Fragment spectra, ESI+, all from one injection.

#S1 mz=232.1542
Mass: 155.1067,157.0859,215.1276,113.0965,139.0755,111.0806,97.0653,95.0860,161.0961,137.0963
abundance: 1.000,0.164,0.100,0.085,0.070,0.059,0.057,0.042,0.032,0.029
C11H22NO4+; most likely C11H18O4 as [M+NH4]+. No structure assigned. Confidence 0.98. tR 6.2 min.
Peaks: m/z 95.0860 C7H11+; m/z 97.0653 C6H9O+; m/z 111.0806 C7H11O+; m/z 113.0965 C7H13O+; m/z 139.0755 C8H11O2+ (C3H11NO2 lost); m/z 155.1067 C9H15O2+ (C2H7NO2 lost); m/z 157.0859 C8H13O3+ (C3H9NO lost); m/z 215.1276 C11H19O4+ (NH3 lost)

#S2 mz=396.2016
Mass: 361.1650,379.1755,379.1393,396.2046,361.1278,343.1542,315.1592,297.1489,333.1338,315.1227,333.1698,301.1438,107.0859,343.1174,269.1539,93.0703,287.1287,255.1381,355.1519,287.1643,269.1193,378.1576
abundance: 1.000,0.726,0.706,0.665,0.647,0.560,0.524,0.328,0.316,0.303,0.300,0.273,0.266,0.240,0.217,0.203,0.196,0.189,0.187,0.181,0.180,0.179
C20H30NO7+; most likely C20H26O7 as [M+NH4]+. No structure assigned. Confidence 0.95. tR 1.0 min.
Peaks: m/z 93.0703 C7H9+; m/z 107.0859 C8H11+; m/z 255.1381 C17H19O2+; m/z 269.1539 C18H21O2+; m/z 287.1287 C17H19O4+; m/z 287.1643 C18H23O3+; m/z 297.1489 C19H21O3+ (CH9NO4 lost); m/z 301.1438 C18H21O4+ (C2H9NO3 lost); m/z 333.1338 C18H21O6+ (C2H9NO lost); m/z 343.1542 C20H23O5+ (2 H2O + NH3 lost); m/z 361.1650 C20H25O6+ (H2O + NH3 lost); m/z 379.1755 C20H27O7+ (NH3 lost); m/z 396.2046 precursor

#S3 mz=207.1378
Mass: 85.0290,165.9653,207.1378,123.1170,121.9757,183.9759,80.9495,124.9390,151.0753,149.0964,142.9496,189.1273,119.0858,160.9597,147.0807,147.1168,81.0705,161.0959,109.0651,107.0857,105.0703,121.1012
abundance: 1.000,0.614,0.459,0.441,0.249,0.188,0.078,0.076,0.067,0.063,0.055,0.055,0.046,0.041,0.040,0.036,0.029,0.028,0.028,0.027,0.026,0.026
The ion is C13H19O2+. Confidence 1.00. tR 6.6 min.
Peaks: m/z 85.0290 C4H5O2+; m/z 119.0858 C9H11+ (C4H8O2 lost); m/z 123.1170 C9H15+ (C4H4O2 lost); m/z 149.0964 C10H13O+ (C3H6O lost); m/z 151.0753 C9H11O2+ (C4H8 lost); m/z 189.1273 C13H17O+ (H2O lost); m/z 207.1378 precursor
Structure candidates, most likely first: CC(O)=CC(=O)C1=C(C)C=CCC1(C)C as [M+H]+ (in silico) (0.07); CC(=O)CC(=O)C1=C(C)CC(O)CC1(C)C as [M+H-H2O]+ (0.03); not listed (0.90)

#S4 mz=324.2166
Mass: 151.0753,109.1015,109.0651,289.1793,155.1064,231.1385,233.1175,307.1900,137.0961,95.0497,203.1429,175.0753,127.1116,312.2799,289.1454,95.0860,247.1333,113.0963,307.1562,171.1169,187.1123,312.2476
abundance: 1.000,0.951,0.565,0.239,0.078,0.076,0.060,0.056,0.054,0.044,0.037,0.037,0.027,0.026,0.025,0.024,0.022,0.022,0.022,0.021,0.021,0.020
C18H30NO4+; most likely C18H26O4 as [M+NH4]+. No structure assigned. Confidence 0.99. tR 9.6 min.
Peaks: m/z 95.0497 C6H7O+; m/z 109.0651 C7H9O+; m/z 109.1015 C8H13+; m/z 137.0961 C9H13O+; m/z 151.0753 C9H11O2+; m/z 155.1064 C9H15O2+; m/z 231.1385 C15H19O2+ (C3H11NO2 lost)

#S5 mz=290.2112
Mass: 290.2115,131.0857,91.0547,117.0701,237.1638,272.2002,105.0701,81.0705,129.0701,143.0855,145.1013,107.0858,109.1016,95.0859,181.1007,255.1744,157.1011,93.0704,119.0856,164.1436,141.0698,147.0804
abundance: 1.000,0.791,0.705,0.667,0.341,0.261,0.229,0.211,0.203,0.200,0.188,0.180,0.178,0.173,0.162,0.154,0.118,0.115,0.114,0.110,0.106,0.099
The ion is C18H28NO2+. Confidence 0.99. tR 7.8 min.
Peaks: m/z 81.0705 C6H9+; m/z 91.0547 C7H7+; m/z 93.0704 C7H9+; m/z 95.0859 C7H11+; m/z 105.0701 C8H9+; m/z 107.0858 C8H11+; m/z 109.1016 C8H13+; m/z 117.0701 C9H9+; m/z 119.0856 C9H11+; m/z 129.0701 C10H9+; m/z 131.0857 C10H11+; m/z 141.0698 C11H9+; m/z 143.0855 C11H11+; m/z 145.1013 C11H13+; m/z 147.0804 C10H11O+; m/z 157.1011 C12H13+; m/z 164.1436 C11H18N+; m/z 237.1638 C18H21+ (2 H2O + NH3 lost); m/z 255.1744 C18H23O+ (H2O + NH3 lost); m/z 290.2115 precursor

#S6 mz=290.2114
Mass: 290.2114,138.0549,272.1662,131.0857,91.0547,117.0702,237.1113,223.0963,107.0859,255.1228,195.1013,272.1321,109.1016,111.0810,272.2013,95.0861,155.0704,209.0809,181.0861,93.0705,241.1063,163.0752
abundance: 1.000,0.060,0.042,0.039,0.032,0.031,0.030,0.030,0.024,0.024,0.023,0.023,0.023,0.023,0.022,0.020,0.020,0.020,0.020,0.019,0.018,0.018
The ion is C18H28NO2+. Confidence 0.97. tR 1.0 min.
Peaks: m/z 91.0547 C7H7+; m/z 93.0705 C7H9+; m/z 95.0861 C7H11+; m/z 107.0859 C8H11+; m/z 109.1016 C8H13+; m/z 111.0810 C7H11O+; m/z 117.0702 C9H9+; m/z 131.0857 C10H11+; m/z 138.0549 C7H8NO2+; m/z 163.0752 C10H11O2+; m/z 272.2013 C18H26NO+ (H2O lost); m/z 290.2114 precursor

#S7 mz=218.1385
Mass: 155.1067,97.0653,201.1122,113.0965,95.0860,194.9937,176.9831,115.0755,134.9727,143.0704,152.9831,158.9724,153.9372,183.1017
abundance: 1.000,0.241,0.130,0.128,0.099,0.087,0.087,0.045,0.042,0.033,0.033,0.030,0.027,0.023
C10H20NO4+; most likely C10H16O4 as [M+NH4]+. No structure assigned. Confidence 0.97. tR 5.6 min.
Peaks: m/z 95.0860 C7H11+; m/z 97.0653 C6H9O+; m/z 113.0965 C7H13O+; m/z 115.0755 C6H11O2+; m/z 155.1067 C9H15O2+ (CH5NO2 lost); m/z 201.1122 C10H17O4+ (NH3 lost)

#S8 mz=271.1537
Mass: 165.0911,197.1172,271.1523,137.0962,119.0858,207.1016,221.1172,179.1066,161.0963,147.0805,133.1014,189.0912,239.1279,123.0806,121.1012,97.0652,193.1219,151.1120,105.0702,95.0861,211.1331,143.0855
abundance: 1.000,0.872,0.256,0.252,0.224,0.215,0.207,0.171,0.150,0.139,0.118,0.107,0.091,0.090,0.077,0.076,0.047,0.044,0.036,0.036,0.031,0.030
C14H23O5+; most likely C14H22O5 as [M+H]+. No structure assigned. Confidence 0.98. tR 7.6 min.
Peaks: m/z 97.0652 C6H9O+; m/z 119.0858 C9H11+; m/z 121.1012 C9H13+; m/z 123.0806 C8H11O+; m/z 133.1014 C10H13+; m/z 137.0962 C9H13O+; m/z 147.0805 C10H11O+; m/z 151.1120 C10H15O+; m/z 161.0963 C11H13O+; m/z 165.0911 C10H13O2+; m/z 179.1066 C11H15O2+ (C3H8O3 lost); m/z 189.0912 C12H13O2+ (C2H10O3 lost); m/z 197.1172 C11H17O3+ (C3H6O2 lost); m/z 207.1016 C12H15O3+ (C2H8O2 lost); m/z 221.1172 C13H17O3+ (CH6O2 lost); m/z 239.1279 C13H19O4+ (CH4O lost); m/z 271.1523 precursor

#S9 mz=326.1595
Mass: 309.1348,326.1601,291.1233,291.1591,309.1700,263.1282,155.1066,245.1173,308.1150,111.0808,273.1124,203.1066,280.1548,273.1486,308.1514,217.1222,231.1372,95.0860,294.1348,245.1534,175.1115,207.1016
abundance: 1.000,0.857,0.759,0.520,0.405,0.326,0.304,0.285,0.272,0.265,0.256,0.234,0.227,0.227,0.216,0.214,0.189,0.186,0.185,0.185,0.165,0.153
The ion is C16H24NO6+. Confidence 1.00. tR 1.0 min.
Peaks: m/z 95.0860 C7H11+; m/z 111.0808 C7H11O+; m/z 155.1066 C9H15O2+; m/z 175.1115 C12H15O+; m/z 203.1066 C13H15O2+; m/z 207.1016 C12H15O3+; m/z 217.1222 C14H17O2+; m/z 245.1173 C15H17O3+ (CH7NO3 lost); m/z 263.1282 C15H19O4+ (CH5NO2 lost); m/z 273.1124 C16H17O4+ (2 H2O + NH3 lost); m/z 280.1548 C15H22NO4+ (CH2O2 lost); m/z 291.1233 C16H19O5+ (H2O + NH3 lost); m/z 294.1348 C15H20NO5+ (CH4O lost); m/z 309.1348 C16H21O6+ (NH3 lost); m/z 326.1601 precursor

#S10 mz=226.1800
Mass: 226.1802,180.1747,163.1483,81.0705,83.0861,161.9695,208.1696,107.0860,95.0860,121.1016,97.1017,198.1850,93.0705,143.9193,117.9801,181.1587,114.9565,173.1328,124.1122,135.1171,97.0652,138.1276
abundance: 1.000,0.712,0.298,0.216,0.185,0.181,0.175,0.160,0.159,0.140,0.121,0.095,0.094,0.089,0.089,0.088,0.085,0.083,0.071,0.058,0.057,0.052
The ion is C13H24NO2+. Confidence 1.00. tR 9.2 min.
Peaks: m/z 81.0705 C6H9+; m/z 83.0861 C6H11+; m/z 93.0705 C7H9+; m/z 95.0860 C7H11+; m/z 97.0652 C6H9O+; m/z 97.1017 C7H13+; m/z 107.0860 C8H11+; m/z 121.1016 C9H13+; m/z 124.1122 C8H14N+; m/z 135.1171 C10H15+ (C3H9NO2 lost); m/z 138.1276 C9H16N+ (C4H8O2 lost); m/z 163.1483 C12H19+ (CH5NO2 lost); m/z 173.1328 C13H17+ (2 H2O + NH3 lost); m/z 180.1747 C12H22N+ (CH2O2 lost); m/z 181.1587 C12H21O+ (CH3NO lost); m/z 198.1850 C12H24NO+ (CO lost); m/z 208.1696 C13H22NO+ (H2O lost); m/z 226.1802 precursor
Structure candidates, most likely first: 13-amino-13-oxotridecanoic acid, NC(=O)CCCCCCCCCCCC(=O)O as [M+H-H2O]+ (in silico) (0.09); azacyclotetradecane-2,14-dione, O=C1CCCCCCCCCCCC(=O)N1 as [M+H]+ (0.03); 12-(methylamino)-12-oxododecanoic acid, CNC(=O)CCCCCCCCCCC(=O)O as [M+H-H2O]+ (0.03); not listed (0.85)

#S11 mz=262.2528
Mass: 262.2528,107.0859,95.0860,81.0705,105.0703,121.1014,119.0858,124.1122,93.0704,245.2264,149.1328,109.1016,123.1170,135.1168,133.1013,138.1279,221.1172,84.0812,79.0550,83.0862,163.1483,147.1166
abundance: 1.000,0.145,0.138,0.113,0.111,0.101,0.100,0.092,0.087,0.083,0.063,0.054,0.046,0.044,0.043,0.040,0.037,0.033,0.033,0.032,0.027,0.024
The ion is C18H32N+. Confidence 1.00. tR 9.9 min.
Peaks: m/z 79.0550 C6H7+; m/z 81.0705 C6H9+; m/z 83.0862 C6H11+; m/z 84.0812 C5H10N+; m/z 93.0704 C7H9+; m/z 95.0860 C7H11+; m/z 105.0703 C8H9+; m/z 107.0859 C8H11+; m/z 109.1016 C8H13+; m/z 119.0858 C9H11+; m/z 121.1014 C9H13+; m/z 123.1170 C9H15+; m/z 124.1122 C8H14N+; m/z 133.1013 C10H13+; m/z 135.1168 C10H15+; m/z 138.1279 C9H16N+; m/z 147.1166 C11H15+; m/z 149.1328 C11H17+; m/z 163.1483 C12H19+ (C6H13N lost); m/z 245.2264 C18H29+ (NH3 lost); m/z 262.2528 precursor

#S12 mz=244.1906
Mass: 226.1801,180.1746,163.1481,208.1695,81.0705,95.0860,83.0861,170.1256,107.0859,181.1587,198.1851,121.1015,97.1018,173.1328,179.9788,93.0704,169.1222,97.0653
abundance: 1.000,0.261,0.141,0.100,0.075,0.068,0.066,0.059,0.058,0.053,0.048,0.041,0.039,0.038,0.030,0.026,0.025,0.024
C13H26NO3+; most likely C13H25NO3 as [M+H]+. No structure assigned. Likely class: Fatty Acyls. Confidence 0.98. tR 9.2 min.
Peaks: m/z 81.0705 C6H9+; m/z 83.0861 C6H11+; m/z 95.0860 C7H11+; m/z 107.0859 C8H11+; m/z 121.1015 C9H13+; m/z 163.1481 C12H19+ (CH7NO3 lost); m/z 180.1746 C12H22N+ (CH2O2 + H2O lost); m/z 181.1587 C12H21O+ (CH5NO2 lost); m/z 198.1851 C12H24NO+ (CH2O2 lost); m/z 208.1695 C13H22NO+ (2 H2O lost); m/z 226.1801 C13H24NO2+ (H2O lost)
Structure candidates for C13H25NO3 [M+H]+, most likely first: 13-amino-13-oxotridecanoic acid, NC(=O)CCCCCCCCCCCC(=O)O (in silico) (0.21); not listed (0.79)

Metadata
Source given for the study: environmental samples
Instrument: Q Exactive
Preparation in this study: Solid-phase extracted (PPL) seawater DOM; native spray infusion with or without metal mix (Fe) addition; Q Exactive.
Study design: Surface seawater dissolved organic matter extracts from the California Current Ecosystem were analysed by native electrospray mass spectrometry. Extracts were measured with and without addition of a metal mix to study metal-binding functional metabolomics.
Material: surface seawater DOM (PPL extract)
Method: native electrospray, Q Exactive
Setting: California Current Ecosystem surface seawater
Treatment: metal mix added
Data set: CCE 2017 Functional Metabolomics II (Native Spray - Metal Addition)
